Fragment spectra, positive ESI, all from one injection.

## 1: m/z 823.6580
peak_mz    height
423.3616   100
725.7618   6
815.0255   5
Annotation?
Not annotated. Elutes at 28.9 min.

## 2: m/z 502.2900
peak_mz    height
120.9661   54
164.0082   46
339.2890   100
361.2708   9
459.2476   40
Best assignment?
C23H46NNaO7P+; most likely C23H46NO7P as [M+Na]+. No structure assigned. Estimated probability 0.99. Elutes at 18.2 min.
Fragment ions: 164.0082 = C2H8NNaO4P+; 339.2890 = C21H39O3+; 361.2708 = C21H38NaO3+; 459.2476 = C21H41NaO7P+ (C2H5N lost)

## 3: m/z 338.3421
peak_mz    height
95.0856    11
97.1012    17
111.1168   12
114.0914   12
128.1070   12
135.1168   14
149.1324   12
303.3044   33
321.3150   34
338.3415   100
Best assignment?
C22H44NO+; most likely C22H43NO as [M+H]+. No structure assigned. Estimated probability 0.97. Elutes at 35.2 min.
Fragment ions: 95.0856 = C7H11+; 97.1012 = C7H13+; 111.1168 = C8H15+; 114.0914 = C6H12NO+; 128.1070 = C7H14NO+; 135.1168 = C10H15+; 149.1324 = C11H17+; 303.3044 = C22H39+ (H2O + NH3 lost); 321.3150 = C22H41O+ (NH3 lost); 338.3415 = C22H44NO+ (precursor)

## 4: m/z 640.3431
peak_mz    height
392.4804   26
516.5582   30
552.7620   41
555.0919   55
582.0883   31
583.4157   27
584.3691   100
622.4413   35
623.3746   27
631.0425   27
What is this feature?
Unassigned. Elutes at 35.7 min.

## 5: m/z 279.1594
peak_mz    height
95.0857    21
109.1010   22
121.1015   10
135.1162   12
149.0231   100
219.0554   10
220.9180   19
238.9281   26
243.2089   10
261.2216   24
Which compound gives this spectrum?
C16H23O4+; most likely C16H22O4 as [M+H]+. No structure assigned. Class: Benzene and substituted derivatives. Estimated probability 0.97. Elutes at 17.6 min.
Fragment ions: 95.0857 = C7H11+; 109.1010 = C8H13+; 121.1015 = C9H13+; 135.1162 = C10H15+; 149.0231 = C8H5O3+
Candidates for C16H22O4 [M+H]+, with the chance of each: Dibutyl phthalate, CCCCOC(=O)c1ccccc1C(=O)OCCCC (30%); Diisobutyl phthalate, CC(C)COC(=O)c1ccccc1C(=O)OCC(C)C (5%); Octyl hydrogen phthalate, CCCCCCCCOC(=O)c1ccccc1C(=O)O (3%); something else (62%)

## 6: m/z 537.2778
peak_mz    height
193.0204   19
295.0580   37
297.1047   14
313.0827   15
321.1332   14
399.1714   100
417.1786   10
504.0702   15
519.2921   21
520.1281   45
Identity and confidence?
Unknown. Elutes at 19.6 min.

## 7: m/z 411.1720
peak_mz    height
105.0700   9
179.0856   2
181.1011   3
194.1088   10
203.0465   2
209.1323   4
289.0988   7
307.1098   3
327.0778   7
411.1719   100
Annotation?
C24H28O4P+; most likely C24H27O4P as [M+H]+. No structure assigned. Estimated probability 0.98. Elutes at 21.9 min.
Fragment ions: 105.0700 = C8H9+; 179.0856 = C14H11+; 181.1011 = C14H13+; 194.1088 = C15H14+•; 203.0465 = C8H12O4P+; 209.1323 = C16H17+; 289.0988 = C16H18O3P+; 307.1098 = C16H20O4P+; 327.0778 = C18H16O4P+ (C6H12 lost); 411.1719 = C24H28O4P+ (precursor)

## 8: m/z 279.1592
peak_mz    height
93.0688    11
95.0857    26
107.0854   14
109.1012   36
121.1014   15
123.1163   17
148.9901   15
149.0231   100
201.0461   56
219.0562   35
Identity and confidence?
C16H23O4+; most likely C16H22O4 as [M+H]+. No structure assigned. Class: Benzene and substituted derivatives. Estimated probability 0.95. Elutes at 18.7 min.
Fragment ions: 95.0857 = C7H11+; 107.0854 = C8H11+; 109.1012 = C8H13+; 121.1014 = C9H13+; 123.1163 = C9H15+; 149.0231 = C8H5O3+
Candidates for C16H22O4 [M+H]+, with the chance of each: Dibutyl phthalate, CCCCOC(=O)c1ccccc1C(=O)OCCCC (30%); Diisobutyl phthalate, CC(C)COC(=O)c1ccccc1C(=O)OCC(C)C (5%); something else (65%)

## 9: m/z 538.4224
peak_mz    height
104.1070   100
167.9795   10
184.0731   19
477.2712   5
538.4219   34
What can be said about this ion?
C28H61NO6P+; most likely C28H60NO6P as [M+H]+. No structure assigned. Estimated probability 0.99. Elutes at 30.9 min.
Fragment ions: 104.1070 = C5H14NO+; 184.0731 = C5H15NO4P+; 538.4219 = C28H61NO6P+ (precursor)

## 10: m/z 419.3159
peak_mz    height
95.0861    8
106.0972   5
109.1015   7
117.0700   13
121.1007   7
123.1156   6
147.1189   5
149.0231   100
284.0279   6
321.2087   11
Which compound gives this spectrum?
The ion is C26H43O4+. Estimated probability 0.93. Elutes at 24.8 min.
Fragment ions: 95.0861 = C7H11+; 109.1015 = C8H13+; 117.0700 = C9H9+; 121.1007 = C9H13+; 149.0231 = C8H5O3+

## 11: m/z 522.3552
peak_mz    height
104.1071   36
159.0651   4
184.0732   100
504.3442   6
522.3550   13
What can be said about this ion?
LPC 18:1, C26H52NO7P, [M+H]+; lysophosphatidylcholine by its class-specific fragments. Elutes at 19.4 min.
Fragment ions: 104.1071 = C5H14NO+; 159.0651 = C7H11O4+; 184.0732 = C5H15NO4P+; 504.3442 = C26H51NO6P+ (H2O lost); 522.3550 = C26H53NO7P+ (precursor)

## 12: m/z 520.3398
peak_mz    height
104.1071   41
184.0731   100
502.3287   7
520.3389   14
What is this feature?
lysophosphatidylcholine; LPC 18:2; C26H50NO7P; [M+H]+. The chain is known only by its carbons and double bonds. Elutes at 15.2 min.
Fragment ions: 104.1071 = C5H14NO+; 184.0731 = C5H15NO4P+; 502.3287 = C26H49NO6P+ (H2O lost); 520.3389 = C26H51NO7P+ (precursor)

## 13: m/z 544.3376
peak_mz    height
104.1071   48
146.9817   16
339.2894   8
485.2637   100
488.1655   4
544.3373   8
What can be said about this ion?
C26H52NNaO7P+; most likely C26H52NO7P as [M+Na]+. No structure assigned. Estimated probability 0.96. Elutes at 18.5 min.
Fragment ions: 104.1071 = C5H14NO+; 146.9817 = C2H5NaO4P+; 339.2894 = C21H39O3+; 485.2637 = C23H43NaO7P+ (C3H9N lost); 544.3373 = C26H52NNaO7P+ (precursor)

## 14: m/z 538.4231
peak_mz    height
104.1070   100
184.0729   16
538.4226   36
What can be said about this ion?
C28H61NO6P+; most likely C28H60NO6P as [M+H]+. No structure assigned. Estimated probability 0.97. Elutes at 32.0 min.
Fragment ions: 104.1070 = C5H14NO+; 184.0729 = C5H15NO4P+; 538.4226 = C28H61NO6P+ (precursor)

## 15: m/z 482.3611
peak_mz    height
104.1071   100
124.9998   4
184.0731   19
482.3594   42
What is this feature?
[M+H]+ of LPC O-16:0, C24H52NO6P; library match, given at the level the spectrum supports. Could also be PC O-16:0. Elutes at 19.5 min.
Fragment ions: 104.1071 = C5H14NO+; 124.9998 = C2H6O4P+; 184.0731 = C5H15NO4P+; 482.3594 = C24H53NO6P+ (precursor)

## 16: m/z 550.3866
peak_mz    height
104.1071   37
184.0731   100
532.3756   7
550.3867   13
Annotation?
Fragments are those of a lysophosphatidylcholine. Mass fits LPC 20:1, C28H56NO7P, as [M+H]+. Double-bond position and branching are not determined. Elutes at 22.8 min.
Fragment ions: 104.1071 = C5H14NO+; 184.0731 = C5H15NO4P+; 532.3756 = C28H55NO6P+ (H2O lost); 550.3867 = C28H57NO7P+ (precursor)

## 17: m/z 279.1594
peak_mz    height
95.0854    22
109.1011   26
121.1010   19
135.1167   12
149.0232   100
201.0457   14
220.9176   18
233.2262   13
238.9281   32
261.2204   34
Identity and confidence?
C16H23O4+; most likely C16H22O4 as [M+H]+. No structure assigned. Class: Benzene and substituted derivatives. Estimated probability 0.97. Elutes at 20.9 min.
Fragment ions: 95.0854 = C7H11+; 109.1011 = C8H13+; 121.1010 = C9H13+; 135.1167 = C10H15+; 149.0232 = C8H5O3+
Candidates for C16H22O4 [M+H]+, with the chance of each: Dibutyl phthalate, CCCCOC(=O)c1ccccc1C(=O)OCCCC (30%); Diisobutyl phthalate, CC(C)COC(=O)c1ccccc1C(=O)OCC(C)C (5%); Octyl hydrogen phthalate, CCCCCCCCOC(=O)c1ccccc1C(=O)O (3%); something else (62%)

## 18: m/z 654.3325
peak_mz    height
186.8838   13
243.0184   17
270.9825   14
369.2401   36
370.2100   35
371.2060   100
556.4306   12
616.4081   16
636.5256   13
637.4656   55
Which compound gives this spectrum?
No annotation. Elutes at 30.3 min.

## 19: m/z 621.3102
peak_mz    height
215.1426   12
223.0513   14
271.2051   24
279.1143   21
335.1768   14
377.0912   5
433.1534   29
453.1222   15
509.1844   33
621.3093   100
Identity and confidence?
C33H51O7P2+; most likely C33H50O7P2 as [M+H]+. No structure assigned. Estimated probability 0.96. Elutes at 35.0 min.
Fragment ions: 215.1426 = C15H19O+; 223.0513 = C11H12O3P+; 271.2051 = C19H27O+; 279.1143 = C15H20O3P+; 335.1768 = C19H28O3P+; 377.0912 = C15H23O7P2+; 433.1534 = C19H31O7P2+; 453.1222 = C21H27O7P2+; 509.1844 = C25H35O7P2+; 621.3093 = C33H51O7P2+ (precursor)
Candidates for C33H50O7P2 [M+H]+, with the chance of each: CC(C)(C)c1ccc(OP2OCC3(CO2)COP(=O)(Oc2ccc(C(C)(C)C)cc2C(C)(C)C)OC3)c(C(C)(C)C)c1 (30%); CC(C)(C)c1ccc(OP2(=O)OCC3(CO2)COP(=O)(c2ccc(C(C)(C)C)cc2C(C)(C)C)OC3)c(C(C)(C)C)c1 (in silico) (4%); something else (66%)

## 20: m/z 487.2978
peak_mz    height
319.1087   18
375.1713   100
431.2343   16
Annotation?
C29H44O4P+; most likely C29H43O4P as [M+H]+. No structure assigned. Estimated probability 0.92. Elutes at 15.2 min.
Fragment ions: 319.1087 = C17H20O4P+; 375.1713 = C21H28O4P+; 431.2343 = C25H36O4P+ (C4H8 lost)
Candidates for C29H43O4P [M+H]+, with the chance of each: CC(C)(C)c1cc2c(c(C(C)(C)C)c1)OP(=O)(O)Oc1c(cc(C(C)(C)C)cc1C(C)(C)C)C2 (47%); CC(C)(C)c1ccc2c(C(C)(C)C)c1Cc1c(C(C)(C)C)ccc(c1C(C)(C)C)OP(=O)(O)O2 (4%); COP1(=O)Oc2c(cc(C(C)(C)C)cc2C(C)(C)C)-c2cc(C(C)(C)C)cc(C(C)(C)C)c2O1 (4%); CC(C)(C)c1cc2c(c(C(C)(C)C)c1)Cc1c(cc(C(C)(C)C)cc1C(C)(C)C)OP(=O)(O)O2 (4%); something else (41%)

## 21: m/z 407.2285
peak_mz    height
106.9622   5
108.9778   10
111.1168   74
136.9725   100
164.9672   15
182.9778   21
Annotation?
C20H39O4S2+; most likely C20H38O4S2 as [M+H]+. No structure assigned. Estimated probability 0.97. Elutes at 28.6 min.
Fragment ions: 106.9622 = C2H3OS2+; 108.9778 = C2H5OS2+; 111.1168 = C8H15+; 136.9725 = C3H5O2S2+; 164.9672 = C4H5O3S2+; 182.9778 = C4H7O4S2+
Candidates for C20H38O4S2 [M+H]+, with the chance of each: CCCCC(CC)COC(=O)CSSCC(=O)OCC(CC)CCCC (14%); CC(C)CCCCCOC(=O)CSSCC(=O)OCCCCCC(C)C (12%); octyl 2-[(2-octoxy-2-oxoethyl)disulfanyl]acetate, CCCCCCCCOC(=O)CSSCC(=O)OCCCCCCCC (6%); something else (68%)

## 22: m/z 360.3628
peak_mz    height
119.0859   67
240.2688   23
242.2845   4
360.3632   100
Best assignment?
The ion is C25H46N+. Estimated probability 1.00. Elutes at 20.4 min.
Fragment ions: 119.0859 = C9H11+; 240.2688 = C16H34N+; 242.2845 = C16H36N+; 360.3632 = C25H46N+ (precursor)

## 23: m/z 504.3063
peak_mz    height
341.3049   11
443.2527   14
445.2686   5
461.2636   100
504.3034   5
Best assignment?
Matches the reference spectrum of LPE 18:0: C23H48NO7P, ion [M+Na]+. Elutes at 22.6 min.
Fragment ions: 341.3049 = C21H41O3+; 443.2527 = C21H41NaO6P+ (C2H7NO lost); 445.2686 = C21H43NaO6P+ (C2H5NO lost); 461.2636 = C21H43NaO7P+ (C2H5N lost); 504.3034 = C23H48NNaO7P+ (precursor)

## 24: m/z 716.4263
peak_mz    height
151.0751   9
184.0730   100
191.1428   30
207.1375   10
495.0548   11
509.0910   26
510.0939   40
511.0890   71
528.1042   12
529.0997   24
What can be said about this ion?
phosphatidylcholine; PC 32:9; C40H62NO8P; [M+H]+. Elutes at 26.4 min.
Fragment ions: 151.0751 = C9H11O2+; 184.0730 = C5H15NO4P+; 191.1428 = C13H19O+; 207.1375 = C13H19O2+

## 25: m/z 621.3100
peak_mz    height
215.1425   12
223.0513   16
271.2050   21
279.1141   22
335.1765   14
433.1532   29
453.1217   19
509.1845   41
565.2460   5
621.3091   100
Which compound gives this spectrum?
C33H51O7P2+; most likely C33H50O7P2 as [M+H]+. No structure assigned. Estimated probability 0.96. Elutes at 33.9 min.
Fragment ions: 215.1425 = C15H19O+; 223.0513 = C11H12O3P+; 271.2050 = C19H27O+; 279.1141 = C15H20O3P+; 335.1765 = C19H28O3P+; 433.1532 = C19H31O7P2+; 453.1217 = C21H27O7P2+; 509.1845 = C25H35O7P2+; 565.2460 = C29H43O7P2+ (C4H8 lost); 621.3091 = C33H51O7P2+ (precursor)
Candidates for C33H50O7P2 [M+H]+, with the chance of each: CC(C)(C)c1ccc(OP2OCC3(CO2)COP(=O)(Oc2ccc(C(C)(C)C)cc2C(C)(C)C)OC3)c(C(C)(C)C)c1 (30%); CC(C)(C)c1ccc(OP2(=O)OCC3(CO2)COP(=O)(c2ccc(C(C)(C)C)cc2C(C)(C)C)OC3)c(C(C)(C)C)c1 (in silico) (4%); something else (66%)

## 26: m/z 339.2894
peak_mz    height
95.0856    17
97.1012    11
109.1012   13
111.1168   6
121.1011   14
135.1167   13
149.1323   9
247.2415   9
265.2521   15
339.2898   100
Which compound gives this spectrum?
[M+H-H2O]+ of MG 18:1, C21H40O4; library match, given at the level the spectrum supports. Elutes at 23.5 min.
Fragment ions: 95.0856 = C7H11+; 97.1012 = C7H13+; 109.1012 = C8H13+; 111.1168 = C8H15+; 121.1011 = C9H13+; 135.1167 = C10H15+; 149.1323 = C11H17+; 247.2415 = C18H31+ (C3H8O3 lost); 265.2521 = C18H33O+ (C3H6O2 lost); 339.2898 = C21H39O3+ (precursor)

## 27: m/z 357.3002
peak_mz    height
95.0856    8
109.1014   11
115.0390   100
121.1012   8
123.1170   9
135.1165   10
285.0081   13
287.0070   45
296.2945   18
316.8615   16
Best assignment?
C21H41O4+; most likely C21H40O4 as [M+H]+. No structure assigned. Estimated probability 0.92. Elutes at 25.1 min.
Fragment ions: 95.0856 = C7H11+; 109.1014 = C8H13+; 115.0390 = C5H7O3+; 121.1012 = C9H13+; 123.1170 = C9H15+; 135.1165 = C10H15+

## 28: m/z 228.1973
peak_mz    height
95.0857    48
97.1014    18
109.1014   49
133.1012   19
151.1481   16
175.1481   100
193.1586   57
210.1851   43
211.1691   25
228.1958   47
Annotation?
The ion is C13H26NO2+. Estimated probability 1.00. Elutes at 25.7 min.
Fragment ions: 95.0857 = C7H11+; 97.1014 = C7H13+; 109.1014 = C8H13+; 133.1012 = C10H13+ (C3H13NO2 lost); 151.1481 = C11H19+ (C2H7NO2 lost); 175.1481 = C13H19+ (2 H2O + NH3 lost); 193.1586 = C13H21O+ (H2O + NH3 lost); 210.1851 = C13H24NO+ (H2O lost); 211.1691 = C13H23O2+ (NH3 lost); 228.1958 = C13H26NO2+ (precursor)

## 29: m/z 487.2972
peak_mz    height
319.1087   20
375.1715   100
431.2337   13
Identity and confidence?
C29H44O4P+; most likely C29H43O4P as [M+H]+. No structure assigned. Class: Organic phosphoric acids and derivatives. Estimated probability 0.94. Elutes at 16.3 min.
Fragment ions: 319.1087 = C17H20O4P+; 375.1715 = C21H28O4P+; 431.2337 = C25H36O4P+ (C4H8 lost)
Candidates for C29H43O4P [M+H]+, with the chance of each: CC(C)(C)c1cc2c(c(C(C)(C)C)c1)OP(=O)(O)Oc1c(cc(C(C)(C)C)cc1C(C)(C)C)C2 (48%); CC(C)(C)c1ccc2c(C(C)(C)C)c1Cc1c(C(C)(C)C)ccc(c1C(C)(C)C)OP(=O)(O)O2 (4%); COP1(=O)Oc2c(cc(C(C)(C)C)cc2C(C)(C)C)-c2cc(C(C)(C)C)cc(C(C)(C)C)c2O1 (4%); CC(C)(C)c1cc2c(c(C(C)(C)C)c1)Cc1c(cc(C(C)(C)C)cc1C(C)(C)C)OP(=O)(O)O2 (4%); something else (40%)

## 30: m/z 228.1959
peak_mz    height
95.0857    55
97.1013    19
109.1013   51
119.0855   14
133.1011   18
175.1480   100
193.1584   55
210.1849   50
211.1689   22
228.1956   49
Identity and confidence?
The ion is C13H26NO2+. Estimated probability 1.00. Elutes at 24.4 min.
Fragment ions: 95.0857 = C7H11+; 97.1013 = C7H13+; 109.1013 = C8H13+; 119.0855 = C9H11+; 133.1011 = C10H13+ (C3H13NO2 lost); 175.1480 = C13H19+ (2 H2O + NH3 lost); 193.1584 = C13H21O+ (H2O + NH3 lost); 210.1849 = C13H24NO+ (H2O lost); 211.1689 = C13H23O2+ (NH3 lost); 228.1956 = C13H26NO2+ (precursor)

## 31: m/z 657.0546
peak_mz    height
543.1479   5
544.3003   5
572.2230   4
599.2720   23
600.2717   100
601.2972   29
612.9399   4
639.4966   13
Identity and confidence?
No confident match or formula. Elutes at 16.9 min.

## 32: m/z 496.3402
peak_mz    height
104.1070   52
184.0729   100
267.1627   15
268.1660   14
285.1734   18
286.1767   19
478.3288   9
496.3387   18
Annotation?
[M+H]+ of LPC 16:0, C24H50NO7P (rule-based lipid annotation). The spectrum gives chain length, not branching or attachment site. Elutes at 18.3 min.
Fragment ions: 104.1070 = C5H14NO+; 184.0729 = C5H15NO4P+; 268.1660 = C11H27NO4P+; 286.1767 = C11H29NO5P+; 478.3288 = C24H49NO6P+ (H2O lost); 496.3387 = C24H51NO7P+ (precursor)

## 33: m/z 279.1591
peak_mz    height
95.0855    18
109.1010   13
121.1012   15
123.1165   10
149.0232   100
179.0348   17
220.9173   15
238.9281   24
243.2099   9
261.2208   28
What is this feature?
C16H23O4+; most likely C16H22O4 as [M+H]+. No structure assigned. Estimated probability 0.97. Elutes at 32.8 min.
Fragment ions: 95.0855 = C7H11+; 109.1010 = C8H13+; 121.1012 = C9H13+; 123.1165 = C9H15+; 149.0232 = C8H5O3+; 179.0348 = C9H7O4+
Candidates for C16H22O4 [M+H]+, with the chance of each: Dibutyl phthalate, CCCCOC(=O)c1ccccc1C(=O)OCCCC (30%); Diisobutyl phthalate, CC(C)COC(=O)c1ccccc1C(=O)OCC(C)C (5%); Octyl hydrogen phthalate, CCCCCCCCOC(=O)c1ccccc1C(=O)O (3%); something else (62%)

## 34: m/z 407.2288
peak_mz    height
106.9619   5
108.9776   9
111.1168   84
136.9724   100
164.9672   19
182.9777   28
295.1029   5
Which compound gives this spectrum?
C20H39O4S2+; most likely C20H38O4S2 as [M+H]+. No structure assigned. Estimated probability 0.97. Elutes at 27.5 min.
Fragment ions: 106.9619 = C2H3OS2+; 108.9776 = C2H5OS2+; 111.1168 = C8H15+; 136.9724 = C3H5O2S2+; 164.9672 = C4H5O3S2+; 182.9777 = C4H7O4S2+; 295.1029 = C12H23O4S2+
Candidates for C20H38O4S2 [M+H]+, with the chance of each: CCCCC(CC)COC(=O)CSSCC(=O)OCC(CC)CCCC (14%); CC(C)CCCCCOC(=O)CSSCC(=O)OCCCCCC(C)C (12%); octyl 2-[(2-octoxy-2-oxoethyl)disulfanyl]acetate, CCCCCCCCOC(=O)CSSCC(=O)OCCCCCCCC (6%); something else (68%)

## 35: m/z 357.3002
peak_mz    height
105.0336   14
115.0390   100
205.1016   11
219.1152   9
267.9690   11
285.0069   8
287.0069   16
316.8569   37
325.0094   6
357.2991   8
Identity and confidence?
C21H41O4+; most likely C21H40O4 as [M+H]+. No structure assigned. Estimated probability 0.92. Elutes at 15.1 min.
Fragment ions: 105.0336 = C7H5O+; 115.0390 = C5H7O3+; 357.2991 = C21H41O4+ (precursor)

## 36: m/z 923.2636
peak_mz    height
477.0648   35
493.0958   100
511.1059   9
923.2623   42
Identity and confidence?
Unknown. Elutes at 25.1 min.

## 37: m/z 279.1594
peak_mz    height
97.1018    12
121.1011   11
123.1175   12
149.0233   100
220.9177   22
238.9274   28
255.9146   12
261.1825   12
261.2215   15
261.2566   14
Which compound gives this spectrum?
C16H23O4+; most likely C16H22O4 as [M+H]+. No structure assigned. Estimated probability 0.95. Elutes at 26.1 min.
Fragment ions: 97.1018 = C7H13+; 121.1011 = C9H13+; 123.1175 = C9H15+; 149.0233 = C8H5O3+
Candidates for C16H22O4 [M+H]+, with the chance of each: Dibutyl phthalate, CCCCOC(=O)c1ccccc1C(=O)OCCCC (30%); Diisobutyl phthalate, CC(C)COC(=O)c1ccccc1C(=O)OCC(C)C (5%); Octyl hydrogen phthalate, CCCCCCCCOC(=O)c1ccccc1C(=O)O (3%); something else (62%)

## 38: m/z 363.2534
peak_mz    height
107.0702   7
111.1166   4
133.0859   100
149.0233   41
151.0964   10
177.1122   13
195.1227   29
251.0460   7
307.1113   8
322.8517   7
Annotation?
C22H35O4+; most likely C22H34O4 as [M+H]+. No structure assigned. Estimated probability 0.94. Elutes at 18.0 min.
Fragment ions: 107.0702 = C4H11O3+; 111.1166 = C8H15+; 149.0233 = C8H5O3+; 151.0964 = C6H15O4+
Candidates for C22H34O4 [M+H]+, with the chance of each: Diheptyl phthalate, CCCCCCCOC(=O)c1ccccc1C(=O)OCCCCCCC (6%); 2-tetradecoxycarbonylbenzoic acid, CCCCCCCCCCCCCCOC(=O)c1ccccc1C(=O)O (4%); Hexyl octyl phthalate, CCCCCCCCOC(=O)c1ccccc1C(=O)OCCCCCC (3%); something else (87%)

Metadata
Source: Homo sapiens
Acquired on: LTQ Orbitrap Velos
Run details: material: cultured lung cells, lipid extract; extract: MPLEx chloroform/methanol, organic phase (lipids); method: lipidomics LC-MS/MS, positive mode, C18 column, LTQ Orbitrap Velos; strain: Calu-3; time: 7 h; treatment: mock infection
Title: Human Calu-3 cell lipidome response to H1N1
Keywords: omics, lipidomics, H7N9
Accession: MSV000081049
